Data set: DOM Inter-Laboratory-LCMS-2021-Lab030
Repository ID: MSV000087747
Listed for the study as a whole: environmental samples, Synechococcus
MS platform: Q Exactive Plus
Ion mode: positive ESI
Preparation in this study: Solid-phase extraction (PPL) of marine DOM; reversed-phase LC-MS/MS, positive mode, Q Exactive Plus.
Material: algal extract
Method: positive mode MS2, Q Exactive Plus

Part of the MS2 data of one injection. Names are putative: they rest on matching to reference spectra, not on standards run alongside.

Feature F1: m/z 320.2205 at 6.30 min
192.064 [3] 242.189 [3] 270.184 [10][C18H24NO+ (CH6O2 lost)] 288.122 [6] 288.194 [21][C18H26NO2+ (CH4O lost)] 302.210 [100][C19H28NO2+ (H2O lost)] 320.220 [78][precursor]
Interpretation: Likely formula C19H29NO3 ([M+H]+, ion C19H30NO3+). Confidence 0.74.

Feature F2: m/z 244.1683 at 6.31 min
109.101 [10][C8H13+ (C8H9NO lost)] 118.064 [5][C8H8N+ (C8H14O lost)] 132.080 [5][C9H10N+ (C7H12O lost)] 149.095 [8][C10H13O+ (C6H9N lost)] 158.095 [4][C11H12N+ (C5H10O lost)] 167.106 [5] 170.095 [27][C12H12N+ (C4H10O lost)] 177.090 [6] 183.103 [8][C13H13N+•] 184.111 [12][C13H14N+ (C3H8O lost)] 198.127 [5][C14H16N+ (C2H6O lost)] 216.174 [7][C15H22N+ (CO lost)] 226.158 [72][C16H20N+ (H2O lost)] 244.168 [100][precursor]
Interpretation: Likely formula C16H21NO ([M+H]+, ion C16H22NO+). Confidence 0.77.
Chance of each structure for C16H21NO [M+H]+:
- 3-anilino-1,7,7-trimethylbicyclo[2.2.1]heptan-2-one, CC12CCC(C(Nc3ccccc3)C1=O)C2(C)C 8%
- CC12CCC(C(c3ccccc3N)C1=O)C2(C)C (in silico) 3%
- none of these 89%

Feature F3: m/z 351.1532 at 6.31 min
90.976 [4] 109.101 [3] 113.059 [5][C6H9O2+] 162.054 [64][C9H8NO2+ (C8H15NO4 lost)] 179.081 [4] 190.049 [60][C10H8NO3+ (C7H15NO3 lost)] 207.075 [100][C10H11N2O3+ (C7H12O3 lost)] 208.059 [50][C10H10NO4+ (C7H13NO2 lost)] 222.075 [63][C11H12NO4+ (C6H11NO2 lost)] 233.054 [17][C11H9N2O4+ (C6H14O2 lost)] 291.132 [3] 319.127 [49][C16H19N2O5+ (CH4O lost)]
Interpretation: Tentative composition C17H23N2O6+. Confidence 0.84.

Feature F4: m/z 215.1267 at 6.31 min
91.054 [9][C7H7+ (C4H12O4 lost)] 93.069 [7][C7H9+ (C4H10O4 lost)] 95.085 [14][C7H11+ (C4H8O4 lost)] 101.023 [9][C4H5O3+ (C7H14O lost)] 109.101 [13][C8H13+ (C3H6O4 lost)] 119.085 [94][C9H11+ (C2H8O4 lost)] 137.095 [100][C9H13O+ (C2H6O3 lost)] 147.080 [18][C10H11O+ (CH8O3 lost)] 155.106 [7][C9H15O2+ (C2H4O2 lost)] 165.090 [58][C10H13O2+ (CH6O2 lost)] 183.101 [7][C10H15O3+ (CH4O lost)] 197.116 [9][C11H17O3+ (H2O lost)] 201.111 [41][C10H17O4+ (CH2 lost)] 215.125 [4][precursor]
Interpretation: Composition C11H19O4+; not identified further. Confidence 1.00.

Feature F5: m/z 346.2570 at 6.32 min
60.044 [21] 107.085 [27][C8H11+] 109.101 [26][C8H13+] 123.080 [20][C8H11O+] 125.096 [22][C8H13O+] 127.111 [43][C8H15O+] 155.106 [33][C9H15O2+ (C9H21NO3 lost)] 175.147 [22][C13H19+ (C5H17NO5 lost)] 189.126 [19][C13H17O+ (C5H19NO4 lost)] 193.158 [55] 211.168 [100][C13H23O2+ (C5H13NO3 lost)] 275.198 [35][C18H27O2+ (H9NO3 lost)] 293.209 [56][C18H29O3+ (2 H2O + NH3 lost)] 311.220 [96][C18H31O4+ (H2O + NH3 lost)]
Interpretation: Composition C18H36NO5+; not identified further. Confidence 0.96.

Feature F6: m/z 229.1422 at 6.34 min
81.069 [20][C6H9+ (C6H12O4 lost)] 91.054 [8][C7H7+ (C5H14O4 lost)] 105.069 [13][C8H9+ (C4H12O4 lost)] 119.085 [12][C9H11+ (C3H10O4 lost)] 121.100 [11][C9H13+ (C3H8O4 lost)] 123.116 [18][C9H15+ (C3H6O4 lost)] 133.100 [7][C10H13+ (C2H8O4 lost)] 147.116 [79][C11H15+ (CH6O4 lost)] 157.100 [13][C12H13+ (H8O4 lost)] 165.126 [42][C11H17O+ (CH2O2 + H2O lost)] 175.111 [20][C12H15O+ (3 H2O lost)] 193.121 [9][C12H17O2+ (2 H2O lost)] 211.131 [7] 229.142 [100][precursor]
Interpretation: [M+H]+ of FA 12:2;O2, C12H20O4; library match, given at the level the spectrum supports. Only the carbons, unsaturation and extra oxygens of the chain are known.

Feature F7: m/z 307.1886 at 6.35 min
81.069 [16][C6H9+] 95.085 [16][C7H11+] 109.064 [17][C7H9O+ (C11H18O3 lost)] 109.101 [15][C8H13+ (C10H14O4 lost)] 133.100 [16][C10H13+ (C8H14O4 lost)] 149.095 [16][C10H13O+ (C8H14O3 lost)] 177.090 [16][C11H13O2+ (C7H14O2 lost)] 199.111 [31] 233.152 [20][C15H21O2+ (C3H6O2 lost)] 243.173 [16][C17H23O+ (CH2O2 + H2O lost)] 253.157 [19][C18H21O+ (3 H2O lost)] 271.168 [83][C18H23O2+ (2 H2O lost)] 289.177 [100][C18H25O3+ (H2O lost)] 307.188 [90][precursor]
Interpretation: Composition C18H27O4+; not identified further. Confidence 0.99.

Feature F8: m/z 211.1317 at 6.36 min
67.054 [17][C5H7+ (C7H12O3 lost)] 81.069 [53][C6H9+ (C6H10O3 lost)] 91.054 [22][C7H7+ (C5H12O3 lost)] 95.085 [15][C7H11+ (C5H8O3 lost)] 105.069 [33][C8H9+ (C4H10O3 lost)] 107.085 [24][C8H11+ (C4H8O3 lost)] 119.085 [34][C9H11+ (C3H8O3 lost)] 121.100 [24][C9H13+ (C3H6O3 lost)] 123.116 [33][C9H15+ (C3H4O3 lost)] 133.100 [20][C10H13+ (C2H6O3 lost)] 147.116 [100][C11H15+ (CH2O2 + H2O lost)] 157.100 [27][C12H13+ (3 H2O lost)] 165.126 [26][C11H17O+ (CH2O2 lost)] 175.111 [27][C12H15O+ (2 H2O lost)]
Interpretation: Composition C12H19O3+; not identified further. Confidence 1.00.
